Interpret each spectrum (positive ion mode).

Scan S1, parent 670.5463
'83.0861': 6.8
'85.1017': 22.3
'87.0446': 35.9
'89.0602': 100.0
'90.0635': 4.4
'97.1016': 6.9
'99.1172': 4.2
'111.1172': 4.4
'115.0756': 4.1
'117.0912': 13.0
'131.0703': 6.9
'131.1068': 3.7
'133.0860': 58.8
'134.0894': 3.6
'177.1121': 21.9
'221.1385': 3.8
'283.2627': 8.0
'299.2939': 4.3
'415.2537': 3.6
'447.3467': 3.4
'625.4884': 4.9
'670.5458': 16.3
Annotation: C35H76NO10+; most likely C35H72O10 as [M+NH4]+. No structure assigned. Likely class: Organooxygen compounds. Retention 5.9 min.
Peak assignments: m/z 83.0861 C6H11+ | m/z 85.1017 C6H13+ | m/z 87.0446 C4H7O2+ | m/z 97.1016 C7H13+ | m/z 99.1172 C7H15+ | m/z 111.1172 C8H15+ | m/z 115.0756 C6H11O2+ | m/z 117.0912 C6H13O2+ | m/z 131.0703 C6H11O3+ | m/z 283.2627 C18H35O2+ | m/z 299.2939 C19H39O2+ | m/z 625.4884 C33H69O10+ | m/z 670.5458 precursor
Ranked candidates for C35H72O10 [M+NH4]+: CCCCCCCCCCCCCCCCCOCCOCCOCCOCCOCCOCCOCCOCCOCCO 43% | CCCCCCCCCCCCCCCOCCOCCOCCOCCOCCOCCOCCOCCOCCOCC 5% | other 52%

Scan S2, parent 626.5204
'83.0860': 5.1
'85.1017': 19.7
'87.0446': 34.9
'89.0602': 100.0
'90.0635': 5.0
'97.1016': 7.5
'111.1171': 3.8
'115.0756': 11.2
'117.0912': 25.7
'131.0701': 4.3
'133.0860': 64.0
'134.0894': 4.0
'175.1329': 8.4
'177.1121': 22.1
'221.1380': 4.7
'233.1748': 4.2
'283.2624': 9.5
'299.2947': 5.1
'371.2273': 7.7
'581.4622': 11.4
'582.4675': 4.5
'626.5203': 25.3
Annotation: C33H72NO9+; most likely C33H68O9 as [M+NH4]+. No structure assigned. Retention 5.9 min.
Peak assignments: m/z 83.0860 C6H11+ | m/z 85.1017 C6H13+ | m/z 87.0446 C4H7O2+ | m/z 97.1016 C7H13+ | m/z 115.0756 C6H11O2+ | m/z 117.0912 C6H13O2+ | m/z 131.0701 C6H11O3+ | m/z 175.1329 C9H19O3+ | m/z 233.1748 C12H25O4+ | m/z 283.2624 C18H35O2+ | m/z 299.2947 C19H39O2+ | m/z 371.2273 C16H35O9+ | m/z 581.4622 C31H65O9+ | m/z 626.5203 precursor
Ranked candidates for C33H68O9 [M+NH4]+: CCCCCCCCCCCCCCCCCOCCOCCOCCOCCOCCOCCOCCOCCO 44% | CCCCCCCCCCCCCCCOCCOCCOCCOCCOCCOCCOCCOCCOCC 3% | other 53%

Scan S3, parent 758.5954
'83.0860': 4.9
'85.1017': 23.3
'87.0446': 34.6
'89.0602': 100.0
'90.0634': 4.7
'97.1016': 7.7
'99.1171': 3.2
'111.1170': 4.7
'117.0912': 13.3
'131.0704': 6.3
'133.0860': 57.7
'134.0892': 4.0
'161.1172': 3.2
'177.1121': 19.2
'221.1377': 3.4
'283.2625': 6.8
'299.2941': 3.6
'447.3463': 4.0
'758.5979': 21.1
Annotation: C39H84NO12+; most likely C39H80O12 as [M+NH4]+. No structure assigned. Likely class: Organooxygen compounds. Retention 5.9 min.
Peak assignments: m/z 83.0860 C6H11+ | m/z 85.1017 C6H13+ | m/z 87.0446 C4H7O2+ | m/z 89.0602 C4H9O2+ | m/z 97.1016 C7H13+ | m/z 111.1170 C8H15+ | m/z 117.0912 C6H13O2+ | m/z 131.0704 C6H11O3+ | m/z 177.1121 C8H17O4+ | m/z 283.2625 C18H35O2+ | m/z 758.5979 precursor
Ranked candidates for C39H80O12 [M+NH4]+: CCCCCCCCCCCCOCC(C)OCC(C)OCC(C)OCC(C)OCC(C)OCCOCCOCCOCCOCCOCCO 8% | CCCCCCCCCCCCCCCCCOCCOCCOCCOCCOCCOCCOCCOCCOCCOCCOCCO 4% | other 88%

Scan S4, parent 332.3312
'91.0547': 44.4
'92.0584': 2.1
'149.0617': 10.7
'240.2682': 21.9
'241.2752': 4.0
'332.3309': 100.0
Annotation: Composition C23H42N+; not identified further. Likely class: Benzene and substituted derivatives. Retention 7.5 min.
Peak assignments: m/z 91.0547 C7H7+ | m/z 240.2682 C16H34N+ | m/z 332.3309 precursor

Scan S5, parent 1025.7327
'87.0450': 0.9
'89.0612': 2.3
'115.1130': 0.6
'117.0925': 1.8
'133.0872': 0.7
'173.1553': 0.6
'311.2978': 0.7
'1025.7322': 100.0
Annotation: Not annotated. Retention 6.1 min.

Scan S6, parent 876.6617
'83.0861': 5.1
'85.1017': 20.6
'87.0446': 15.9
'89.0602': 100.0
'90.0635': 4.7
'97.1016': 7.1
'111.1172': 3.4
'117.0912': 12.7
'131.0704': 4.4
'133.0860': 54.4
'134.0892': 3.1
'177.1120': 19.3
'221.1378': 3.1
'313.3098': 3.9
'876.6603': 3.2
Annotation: C44H94NO15+; most likely C44H90O15 as [M+NH4]+. No structure assigned. Likely class: Organooxygen compounds. Retention 5.9 min.
Peak assignments: m/z 83.0861 C6H11+ | m/z 85.1017 C6H13+ | m/z 87.0446 C4H7O2+ | m/z 89.0602 C4H9O2+ | m/z 97.1016 C7H13+ | m/z 117.0912 C6H13O2+ | m/z 131.0704 C6H11O3+ | m/z 177.1120 C8H17O4+ | m/z 876.6603 precursor
Ranked candidates for C44H90O15 [M+NH4]+: CCCCCCCCCCCCCCCCOCCOCCOCCOCCOCCOCCOCCOCCOCCOCCOCCOCCOCCOCCO 43% | other 57%

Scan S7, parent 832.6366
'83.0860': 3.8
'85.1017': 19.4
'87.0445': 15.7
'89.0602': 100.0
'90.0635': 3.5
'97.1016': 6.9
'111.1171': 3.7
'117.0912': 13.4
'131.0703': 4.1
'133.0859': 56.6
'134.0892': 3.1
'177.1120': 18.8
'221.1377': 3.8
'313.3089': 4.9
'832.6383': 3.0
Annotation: C42H90NO14+; most likely C42H86O14 as [M+NH4]+. No structure assigned. Likely class: Organooxygen compounds. Retention 6.0 min.
Peak assignments: m/z 85.1017 C6H13+ | m/z 87.0445 C4H7O2+ | m/z 89.0602 C4H9O2+ | m/z 97.1016 C7H13+ | m/z 117.0912 C6H13O2+ | m/z 131.0703 C6H11O3+ | m/z 177.1120 C8H17O4+ | m/z 313.3089 C20H41O2+ | m/z 832.6383 precursor
Ranked candidates for C42H86O14 [M+NH4]+: CCCCCCCCCCCCCCCCOCCOCCOCCOCCOCCOCCOCCOCCOCCOCCOCCOCCOCCO 30% | other 70%

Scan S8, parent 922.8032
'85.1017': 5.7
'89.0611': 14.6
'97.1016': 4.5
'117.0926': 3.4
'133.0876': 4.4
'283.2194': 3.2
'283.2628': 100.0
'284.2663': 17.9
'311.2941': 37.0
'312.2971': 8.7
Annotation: Unknown. Retention 7.6 min.

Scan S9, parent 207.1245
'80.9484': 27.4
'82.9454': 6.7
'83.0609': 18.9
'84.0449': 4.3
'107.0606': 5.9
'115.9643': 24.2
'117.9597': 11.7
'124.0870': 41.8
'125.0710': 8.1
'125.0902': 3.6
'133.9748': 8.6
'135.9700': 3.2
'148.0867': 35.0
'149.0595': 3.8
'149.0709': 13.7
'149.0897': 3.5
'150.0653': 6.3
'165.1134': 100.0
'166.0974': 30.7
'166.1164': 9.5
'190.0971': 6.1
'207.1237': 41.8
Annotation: Composition C10H15N4O+; not identified further. Retention 7.8 min.
Peak assignments: m/z 83.0609 C4H7N2+ | m/z 84.0449 C4H6NO+ | m/z 107.0606 C6H7N2+ | m/z 124.0870 C6H10N3+ | m/z 125.0710 C6H9N2O+ | m/z 148.0867 C8H10N3+ | m/z 149.0709 C8H9N2O+ | m/z 150.0653 C7H8N3O+ | m/z 165.1134 C8H13N4+ | m/z 166.0974 C8H12N3O+ | m/z 190.0971 C10H12N3O+ | m/z 207.1237 precursor

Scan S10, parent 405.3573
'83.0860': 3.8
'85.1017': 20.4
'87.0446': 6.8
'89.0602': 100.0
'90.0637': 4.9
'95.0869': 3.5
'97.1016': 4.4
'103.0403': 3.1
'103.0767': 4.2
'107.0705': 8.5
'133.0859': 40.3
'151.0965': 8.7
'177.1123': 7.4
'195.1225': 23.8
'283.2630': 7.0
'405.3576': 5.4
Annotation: C23H49O5+; most likely C23H48O5 as [M+H]+. No structure assigned. Retention 5.9 min.
Peak assignments: m/z 85.1017 C6H13+ | m/z 87.0446 C4H7O2+ | m/z 97.1016 C7H13+ | m/z 107.0705 C4H11O3+ | m/z 151.0965 C6H15O4+ | m/z 195.1225 C8H19O5+ | m/z 405.3576 precursor
Ranked candidates for C23H48O5 [M+H]+: 2-[2-[2-(2-pentadecoxyethoxy)ethoxy]ethoxy]ethanol, CCCCCCCCCCCCCCCOCCOCCOCCOCCO 39% | CC(C)CCCC(C)CCCC(C)CCOCCOCCOCCOCCO 8% | other 53%

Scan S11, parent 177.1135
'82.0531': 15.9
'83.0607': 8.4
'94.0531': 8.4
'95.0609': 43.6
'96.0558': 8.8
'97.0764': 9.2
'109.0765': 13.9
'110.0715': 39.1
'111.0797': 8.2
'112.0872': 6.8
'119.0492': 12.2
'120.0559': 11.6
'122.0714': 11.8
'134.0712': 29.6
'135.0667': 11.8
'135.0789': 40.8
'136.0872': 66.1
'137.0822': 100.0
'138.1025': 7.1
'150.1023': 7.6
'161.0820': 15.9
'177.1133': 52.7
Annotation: Composition C9H13N4+; not identified further. Retention 7.3 min.
Peak assignments: m/z 83.0607 C4H7N2+ | m/z 95.0609 C5H7N2+ | m/z 96.0558 C4H6N3+ | m/z 97.0764 C5H9N2+ | m/z 109.0765 C6H9N2+ | m/z 110.0715 C5H8N3+ | m/z 112.0872 C5H10N3+ | m/z 120.0559 C6H6N3+ | m/z 122.0714 C6H8N3+ | m/z 134.0712 C7H8N3+ | m/z 135.0667 C6H7N4+ | m/z 135.0789 C7H9N3+• | m/z 136.0872 C7H10N3+ | m/z 137.0822 C6H9N4+ | m/z 138.1025 C7H12N3+ | m/z 150.1023 C8H12N3+ | m/z 161.0820 C8H9N4+ | m/z 177.1133 precursor

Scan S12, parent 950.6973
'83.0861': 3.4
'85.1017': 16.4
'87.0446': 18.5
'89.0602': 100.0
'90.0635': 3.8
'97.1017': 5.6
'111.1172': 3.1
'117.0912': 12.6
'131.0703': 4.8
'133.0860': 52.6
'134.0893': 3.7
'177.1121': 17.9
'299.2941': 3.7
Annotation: C47H100NO17+; most likely C47H96O17 as [M+NH4]+. No structure assigned. Likely class: Organooxygen compounds. Retention 5.8 min.
Peak assignments: m/z 85.1017 C6H13+ | m/z 87.0446 C4H7O2+ | m/z 89.0602 C4H9O2+ | m/z 97.1017 C7H13+ | m/z 117.0912 C6H13O2+ | m/z 131.0703 C6H11O3+ | m/z 177.1121 C8H17O4+
Ranked candidates for C47H96O17 [M+NH4]+: CCCCCCCCCCCCCCCOCCOCCOCCOCCOCCOCCOCCOCCOCCOCCOCCOCCOCCOCCOCCOCCO 29% | other 71%

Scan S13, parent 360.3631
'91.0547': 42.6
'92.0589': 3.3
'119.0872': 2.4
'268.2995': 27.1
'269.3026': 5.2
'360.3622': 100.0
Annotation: Cetalkonium, CCCCCCCCCCCCCCCC[N+](C)(C)Cc1ccccc1 or a close isomer (C25H46N, [M]+). Retention 7.7 min.
Peak assignments: m/z 91.0547 C7H7+ | m/z 268.2995 C18H38N+ | m/z 360.3622 precursor
Ranked candidates for C25H46N [M]+: Cetalkonium, CCCCCCCCCCCCCCCC[N+](C)(C)Cc1ccccc1 96% | other 4%

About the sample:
Sample origin: Homo sapiens
Instrument: Q Exactive
Preparation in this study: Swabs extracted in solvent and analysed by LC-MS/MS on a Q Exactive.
Material: skin swab
Project: MS Group 3 through 3
Keywords: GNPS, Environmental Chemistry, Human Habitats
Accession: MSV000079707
